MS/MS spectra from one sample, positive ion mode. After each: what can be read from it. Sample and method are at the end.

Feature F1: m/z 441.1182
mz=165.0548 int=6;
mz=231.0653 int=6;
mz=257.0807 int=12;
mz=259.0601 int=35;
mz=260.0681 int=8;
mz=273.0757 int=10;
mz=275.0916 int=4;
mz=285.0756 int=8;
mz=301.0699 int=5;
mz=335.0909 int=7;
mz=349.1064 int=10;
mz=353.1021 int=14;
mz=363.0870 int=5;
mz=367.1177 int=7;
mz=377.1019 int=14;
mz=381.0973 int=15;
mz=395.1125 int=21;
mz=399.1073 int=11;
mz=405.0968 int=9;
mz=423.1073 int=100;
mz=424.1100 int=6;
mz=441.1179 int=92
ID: Ion C23H21O9+, likely [M+H]+ of C23H20O9; structure open. Elutes at 28.4 min.

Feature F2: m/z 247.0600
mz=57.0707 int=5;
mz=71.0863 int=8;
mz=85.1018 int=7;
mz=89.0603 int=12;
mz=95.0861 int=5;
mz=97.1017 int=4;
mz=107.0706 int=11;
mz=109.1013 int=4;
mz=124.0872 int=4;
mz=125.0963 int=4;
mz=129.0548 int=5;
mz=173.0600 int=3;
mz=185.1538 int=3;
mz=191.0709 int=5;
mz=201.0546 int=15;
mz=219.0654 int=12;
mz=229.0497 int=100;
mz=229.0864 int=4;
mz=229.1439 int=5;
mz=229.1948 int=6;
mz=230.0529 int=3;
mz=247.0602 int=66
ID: Fragment formulas: 229.0497 C13H9O4+, 201.0546 C12H9O3+. Composition C13H11O5+; not identified further. Elutes at 28.4 min.

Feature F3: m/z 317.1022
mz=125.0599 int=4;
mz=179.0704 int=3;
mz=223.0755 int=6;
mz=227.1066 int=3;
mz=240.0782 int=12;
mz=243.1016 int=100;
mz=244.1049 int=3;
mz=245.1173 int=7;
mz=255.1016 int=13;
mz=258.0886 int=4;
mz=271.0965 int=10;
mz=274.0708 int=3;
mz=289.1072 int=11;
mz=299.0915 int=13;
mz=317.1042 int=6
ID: Ion C17H17O6+, likely [M+H]+ of C17H16O6; structure open. Elutes at 28.4 min.

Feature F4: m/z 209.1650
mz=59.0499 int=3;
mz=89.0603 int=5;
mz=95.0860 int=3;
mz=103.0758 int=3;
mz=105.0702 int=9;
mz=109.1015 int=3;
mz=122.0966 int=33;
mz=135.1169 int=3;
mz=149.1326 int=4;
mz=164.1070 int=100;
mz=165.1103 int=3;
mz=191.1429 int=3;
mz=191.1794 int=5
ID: Composition C12H21N2O+; not identified further. Elutes at 28.5 min.

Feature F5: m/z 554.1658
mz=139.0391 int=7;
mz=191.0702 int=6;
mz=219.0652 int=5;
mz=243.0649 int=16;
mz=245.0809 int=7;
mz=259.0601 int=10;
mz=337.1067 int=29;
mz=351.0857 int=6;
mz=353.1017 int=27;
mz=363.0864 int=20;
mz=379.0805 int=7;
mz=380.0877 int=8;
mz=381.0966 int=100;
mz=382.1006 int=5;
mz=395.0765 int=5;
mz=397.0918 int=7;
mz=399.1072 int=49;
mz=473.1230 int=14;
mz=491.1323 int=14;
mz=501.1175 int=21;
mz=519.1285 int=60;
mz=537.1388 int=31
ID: Ion C28H28NO11+, likely [M+NH4]+ of C28H24O11; structure open. Elutes at 28.6 min.

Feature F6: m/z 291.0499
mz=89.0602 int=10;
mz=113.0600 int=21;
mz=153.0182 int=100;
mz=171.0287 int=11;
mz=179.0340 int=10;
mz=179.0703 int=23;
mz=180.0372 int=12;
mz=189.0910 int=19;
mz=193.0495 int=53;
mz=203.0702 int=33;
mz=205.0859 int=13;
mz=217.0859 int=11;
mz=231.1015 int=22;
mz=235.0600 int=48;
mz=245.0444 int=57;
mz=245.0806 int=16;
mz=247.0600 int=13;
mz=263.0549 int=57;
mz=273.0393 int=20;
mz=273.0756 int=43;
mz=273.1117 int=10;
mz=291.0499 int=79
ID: Composition C14H11O7+; not identified further. Elutes at 28.7 min.

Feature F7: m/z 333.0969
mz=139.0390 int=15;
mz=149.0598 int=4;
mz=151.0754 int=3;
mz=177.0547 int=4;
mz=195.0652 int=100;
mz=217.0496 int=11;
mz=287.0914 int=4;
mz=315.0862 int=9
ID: Fragments: 315.0862 C17H15O6+, 287.0914 C16H15O5+, 217.0496 C12H9O4+, 195.0652 C10H11O4+, 177.0547 C10H9O3+, 139.0390 C7H7O3+. Ion C17H17O7+, likely [M+H]+ of C17H16O7; structure open. Elutes at 28.8 min.

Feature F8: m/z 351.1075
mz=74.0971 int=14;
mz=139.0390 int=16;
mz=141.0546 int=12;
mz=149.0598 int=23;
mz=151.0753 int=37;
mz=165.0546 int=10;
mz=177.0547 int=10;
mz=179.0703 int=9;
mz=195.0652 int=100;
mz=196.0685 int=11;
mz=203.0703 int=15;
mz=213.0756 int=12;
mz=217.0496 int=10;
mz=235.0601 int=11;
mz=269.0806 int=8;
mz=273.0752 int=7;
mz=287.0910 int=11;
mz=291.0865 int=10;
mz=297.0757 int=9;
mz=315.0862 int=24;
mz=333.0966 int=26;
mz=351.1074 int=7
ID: Composition C17H19O8+; not identified further. Elutes at 28.8 min.

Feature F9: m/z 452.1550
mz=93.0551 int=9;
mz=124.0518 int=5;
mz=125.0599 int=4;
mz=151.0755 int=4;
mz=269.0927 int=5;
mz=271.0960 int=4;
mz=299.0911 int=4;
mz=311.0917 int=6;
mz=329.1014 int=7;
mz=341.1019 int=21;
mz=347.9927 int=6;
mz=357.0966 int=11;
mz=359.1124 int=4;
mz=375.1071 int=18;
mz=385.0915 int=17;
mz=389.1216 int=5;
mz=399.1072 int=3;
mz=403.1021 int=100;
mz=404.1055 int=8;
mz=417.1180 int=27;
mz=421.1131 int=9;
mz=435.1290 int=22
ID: Fragments: 435.1290 C21H23O10+, 417.1180 C21H21O9+, 403.1021 C20H19O9+, 341.1019 C19H17O6+. Ion C21H26NO10+, likely [M+NH4]+ of C21H22O10; structure open. Elutes at 28.9 min.

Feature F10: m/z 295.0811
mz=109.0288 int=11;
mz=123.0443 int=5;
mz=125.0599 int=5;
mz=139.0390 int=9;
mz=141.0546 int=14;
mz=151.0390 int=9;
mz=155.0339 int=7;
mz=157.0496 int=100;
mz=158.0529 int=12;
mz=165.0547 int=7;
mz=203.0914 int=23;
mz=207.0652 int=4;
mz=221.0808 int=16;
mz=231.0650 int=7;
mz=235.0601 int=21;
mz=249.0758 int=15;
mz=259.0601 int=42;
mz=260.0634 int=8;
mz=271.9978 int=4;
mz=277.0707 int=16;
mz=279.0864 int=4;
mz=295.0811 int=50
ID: Ion C14H15O7+, likely [M+H]+ of C14H14O7; structure open. Elutes at 28.9 min.

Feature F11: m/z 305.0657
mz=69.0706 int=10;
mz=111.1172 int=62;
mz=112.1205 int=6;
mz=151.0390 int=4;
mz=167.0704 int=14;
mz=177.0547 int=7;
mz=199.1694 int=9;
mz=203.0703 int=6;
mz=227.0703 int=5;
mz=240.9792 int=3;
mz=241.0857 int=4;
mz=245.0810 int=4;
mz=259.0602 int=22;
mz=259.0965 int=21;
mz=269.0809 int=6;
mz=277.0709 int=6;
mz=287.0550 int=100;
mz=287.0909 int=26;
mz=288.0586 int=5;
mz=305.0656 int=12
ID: Assigned ions: 287.0550 C15H11O6+, 259.0602 C14H11O5+, 177.0547 C10H9O3+. Ion C15H13O7+, likely [M+H]+ of C15H12O7; structure open. Elutes at 29.0 min.

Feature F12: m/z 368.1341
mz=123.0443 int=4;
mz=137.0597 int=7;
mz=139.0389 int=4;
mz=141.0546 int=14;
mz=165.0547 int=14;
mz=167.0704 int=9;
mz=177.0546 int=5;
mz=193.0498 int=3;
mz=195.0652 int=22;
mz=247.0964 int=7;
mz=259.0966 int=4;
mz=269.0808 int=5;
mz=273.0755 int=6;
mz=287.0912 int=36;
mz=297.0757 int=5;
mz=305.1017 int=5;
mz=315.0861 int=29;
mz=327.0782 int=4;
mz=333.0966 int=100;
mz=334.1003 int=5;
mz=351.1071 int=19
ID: Ion C17H22NO8+, likely [M+NH4]+ of C17H18O8; structure open. Elutes at 29.1 min.

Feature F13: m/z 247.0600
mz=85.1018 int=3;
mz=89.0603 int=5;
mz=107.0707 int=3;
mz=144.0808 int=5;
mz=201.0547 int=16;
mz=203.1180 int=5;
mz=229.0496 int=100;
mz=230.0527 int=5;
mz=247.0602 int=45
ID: Ion C13H11O5+, likely [M+H]+ of C13H10O5; structure open. Elutes at 29.3 min.

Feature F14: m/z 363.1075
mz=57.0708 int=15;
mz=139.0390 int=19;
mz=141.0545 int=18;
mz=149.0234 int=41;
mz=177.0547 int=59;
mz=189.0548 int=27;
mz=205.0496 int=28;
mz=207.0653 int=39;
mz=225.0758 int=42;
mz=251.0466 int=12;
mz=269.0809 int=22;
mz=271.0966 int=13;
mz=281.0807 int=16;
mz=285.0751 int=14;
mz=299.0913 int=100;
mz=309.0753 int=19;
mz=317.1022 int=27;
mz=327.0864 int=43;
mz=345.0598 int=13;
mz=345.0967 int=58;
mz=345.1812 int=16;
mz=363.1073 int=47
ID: Ion C18H19O8+, likely [M+H]+ of C18H18O8; structure open. Elutes at 29.3 min.

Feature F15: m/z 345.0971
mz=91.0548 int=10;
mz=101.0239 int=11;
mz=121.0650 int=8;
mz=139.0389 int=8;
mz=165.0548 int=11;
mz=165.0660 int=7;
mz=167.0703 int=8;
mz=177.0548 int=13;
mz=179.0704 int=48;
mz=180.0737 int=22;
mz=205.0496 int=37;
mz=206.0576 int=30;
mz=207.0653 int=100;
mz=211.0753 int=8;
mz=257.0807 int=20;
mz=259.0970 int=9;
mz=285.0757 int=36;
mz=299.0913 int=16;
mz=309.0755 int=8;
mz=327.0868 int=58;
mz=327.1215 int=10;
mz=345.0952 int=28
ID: Composition C18H17O7+; not identified further. Elutes at 29.3 min.

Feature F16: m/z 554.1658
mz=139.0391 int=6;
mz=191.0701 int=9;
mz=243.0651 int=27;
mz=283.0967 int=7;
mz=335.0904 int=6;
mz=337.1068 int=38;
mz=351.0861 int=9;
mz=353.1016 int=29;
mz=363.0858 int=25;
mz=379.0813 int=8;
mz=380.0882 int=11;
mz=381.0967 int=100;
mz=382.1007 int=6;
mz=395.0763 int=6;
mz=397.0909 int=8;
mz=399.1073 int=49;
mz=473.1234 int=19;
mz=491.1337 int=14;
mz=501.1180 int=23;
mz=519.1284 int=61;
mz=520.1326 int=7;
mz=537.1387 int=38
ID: Peaks explained: 537.1387 C28H25O11+, 519.1284 C28H23O10+, 399.1073 C21H19O8+, 381.0967 C21H17O7+, 353.1016 C20H17O6+, 337.1068 C20H17O5+. Ion C28H28NO11+, likely [M+NH4]+ of C28H24O11; structure open. Elutes at 29.5 min.

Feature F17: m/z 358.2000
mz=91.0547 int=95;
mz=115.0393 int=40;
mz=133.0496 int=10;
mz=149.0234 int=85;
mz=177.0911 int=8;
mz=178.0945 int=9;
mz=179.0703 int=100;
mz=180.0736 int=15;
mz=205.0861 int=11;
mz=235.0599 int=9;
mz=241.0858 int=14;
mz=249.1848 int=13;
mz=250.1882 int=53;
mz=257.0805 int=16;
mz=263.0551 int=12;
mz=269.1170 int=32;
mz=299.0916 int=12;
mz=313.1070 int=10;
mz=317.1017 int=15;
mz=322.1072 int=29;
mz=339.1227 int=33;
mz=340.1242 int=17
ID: Fragments: 179.0703 C10H11O3+, 149.0234 C8H5O3+, 91.0547 C7H7+. Ion C21H28NO4+, likely [M+NH4]+ of C21H24O4; structure open. Elutes at 29.6 min.

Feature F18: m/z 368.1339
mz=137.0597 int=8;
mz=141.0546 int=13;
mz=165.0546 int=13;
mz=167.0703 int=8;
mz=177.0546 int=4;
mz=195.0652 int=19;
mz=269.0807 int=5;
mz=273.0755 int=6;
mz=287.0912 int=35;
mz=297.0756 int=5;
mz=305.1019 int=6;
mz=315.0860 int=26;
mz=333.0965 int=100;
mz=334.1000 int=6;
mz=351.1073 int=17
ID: Ion C17H22NO8+, likely [M+NH4]+ of C17H18O8; structure open. Elutes at 29.6 min.

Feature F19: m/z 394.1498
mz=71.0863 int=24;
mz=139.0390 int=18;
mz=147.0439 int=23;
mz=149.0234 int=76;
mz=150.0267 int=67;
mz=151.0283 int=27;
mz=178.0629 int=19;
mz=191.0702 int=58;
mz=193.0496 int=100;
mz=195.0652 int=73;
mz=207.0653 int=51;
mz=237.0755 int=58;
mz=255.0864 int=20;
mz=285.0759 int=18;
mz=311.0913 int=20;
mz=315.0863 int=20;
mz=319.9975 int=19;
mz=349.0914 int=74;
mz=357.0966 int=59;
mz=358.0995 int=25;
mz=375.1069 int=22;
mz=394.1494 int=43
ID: Peaks explained: 193.0496 C10H9O4+, 149.0234 C8H5O3+. Ion C19H24NO8+, likely [M+NH4]+ of C19H20O8; structure open. Elutes at 29.7 min.

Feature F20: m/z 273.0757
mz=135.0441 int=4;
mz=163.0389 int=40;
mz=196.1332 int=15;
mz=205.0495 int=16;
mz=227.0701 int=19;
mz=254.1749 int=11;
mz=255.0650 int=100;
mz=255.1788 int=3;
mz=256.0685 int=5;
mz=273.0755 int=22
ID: Fragment formulas: 255.0650 C15H11O4+, 227.0701 C14H11O3+, 205.0495 C11H9O4+, 163.0389 C9H7O3+, 135.0441 C8H7O2+. Ion C15H13O5+, likely [M+H]+ of C15H12O5; structure open. Likely class: Benzofurans. Elutes at 29.8 min.
Ranked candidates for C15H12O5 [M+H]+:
0.19 Isopestacin, Cc1cc(O)c2c(c1)C(c1c(O)cccc1O)OC2=O
0.15 Cc1cc(O)c2c(c1)C(=O)OC2c1c(O)cccc1O
0.05 1,6,10-trihydroxy-8-methyl-6H-benzo[c][1]benzoxepin-11-one, Cc1cc(O)c2c(c1)C(O)Oc1cccc(O)c1C2=O
0.03 2,3-bis(furan-2-ylmethylidene)-4-oxopentanoic acid, CC(=O)C(=Cc1ccco1)C(=Cc1ccco1)C(=O)O
0.58 not listed

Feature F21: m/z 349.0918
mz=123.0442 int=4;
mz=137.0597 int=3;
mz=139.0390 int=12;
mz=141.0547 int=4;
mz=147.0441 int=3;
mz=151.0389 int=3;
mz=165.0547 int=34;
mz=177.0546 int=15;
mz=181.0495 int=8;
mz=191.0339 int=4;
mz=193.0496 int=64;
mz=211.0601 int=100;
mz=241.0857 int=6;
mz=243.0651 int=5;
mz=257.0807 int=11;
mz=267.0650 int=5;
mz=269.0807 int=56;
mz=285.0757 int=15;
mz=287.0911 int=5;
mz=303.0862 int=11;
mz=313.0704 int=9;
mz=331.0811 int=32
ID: Composition C17H17O8+; not identified further. Co-elutes with F19, which gives this ion as a fragment: possibly formed in the source. Elutes at 29.8 min.

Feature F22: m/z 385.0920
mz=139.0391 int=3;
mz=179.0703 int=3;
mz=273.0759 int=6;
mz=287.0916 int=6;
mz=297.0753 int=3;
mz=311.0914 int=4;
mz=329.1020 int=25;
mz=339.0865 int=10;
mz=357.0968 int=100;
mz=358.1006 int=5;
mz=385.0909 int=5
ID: Composition C20H17O8+; not identified further. Elutes at 29.9 min.

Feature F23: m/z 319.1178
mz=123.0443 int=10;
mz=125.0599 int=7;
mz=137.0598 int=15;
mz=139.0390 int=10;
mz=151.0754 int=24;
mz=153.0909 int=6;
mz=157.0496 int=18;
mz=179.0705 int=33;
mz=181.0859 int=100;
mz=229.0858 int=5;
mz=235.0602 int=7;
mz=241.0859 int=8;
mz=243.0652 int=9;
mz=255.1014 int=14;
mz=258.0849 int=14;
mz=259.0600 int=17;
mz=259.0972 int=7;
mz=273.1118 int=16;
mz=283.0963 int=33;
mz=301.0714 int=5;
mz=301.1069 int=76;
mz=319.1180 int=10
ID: Peaks explained: 301.1069 C17H17O5+, 181.0859 C10H13O3+. Ion C17H19O6+, likely [M+H]+ of C17H18O6; structure open. Elutes at 29.9 min.
Ranked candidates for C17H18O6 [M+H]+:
0.41 Versispiroketal A, CC1=CC(=O)C2(O)CC(C)(O)C1C21Oc2cc(C)cc(O)c2O1
0.59 not listed

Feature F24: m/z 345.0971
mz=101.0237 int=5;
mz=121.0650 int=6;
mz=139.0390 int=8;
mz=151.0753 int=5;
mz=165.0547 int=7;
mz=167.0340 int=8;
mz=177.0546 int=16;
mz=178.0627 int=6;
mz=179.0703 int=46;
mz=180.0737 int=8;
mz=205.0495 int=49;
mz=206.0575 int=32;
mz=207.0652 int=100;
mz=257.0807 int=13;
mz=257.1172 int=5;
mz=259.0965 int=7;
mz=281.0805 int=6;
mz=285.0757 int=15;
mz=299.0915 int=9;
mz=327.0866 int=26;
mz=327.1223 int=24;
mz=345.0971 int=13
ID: Ion C18H17O7+, likely [M+H]+ of C18H16O7; structure open. Elutes at 30.0 min.

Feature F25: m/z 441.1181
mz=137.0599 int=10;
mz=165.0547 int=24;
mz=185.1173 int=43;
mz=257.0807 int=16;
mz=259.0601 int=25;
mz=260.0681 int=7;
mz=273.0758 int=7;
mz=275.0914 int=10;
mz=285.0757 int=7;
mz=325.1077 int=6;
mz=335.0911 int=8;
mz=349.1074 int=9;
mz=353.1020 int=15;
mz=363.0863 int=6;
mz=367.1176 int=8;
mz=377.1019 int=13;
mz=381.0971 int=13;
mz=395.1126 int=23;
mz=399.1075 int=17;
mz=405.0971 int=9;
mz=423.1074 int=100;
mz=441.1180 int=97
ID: Fragments: 423.1074 C23H19O8+, 399.1075 C21H19O8+, 395.1126 C22H19O7+, 259.0601 C14H11O5+, 257.0807 C15H13O4+, 165.0547 C9H9O3+. Ion C23H21O9+, likely [M+H]+ of C23H20O9; structure open. Elutes at 30.1 min.

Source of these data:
Species: Aspergillus nidulans
Mass spectrometer: Q Exactive
Preparation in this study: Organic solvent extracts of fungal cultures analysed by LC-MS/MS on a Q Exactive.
Sample: extract: organic solvent extract; strain: FGSC A4; genotype: rpdA knockdown
Title: Effect of HDAC inhibition on metabolome of Aspergillus nidulans and discovery of many aspercryptins
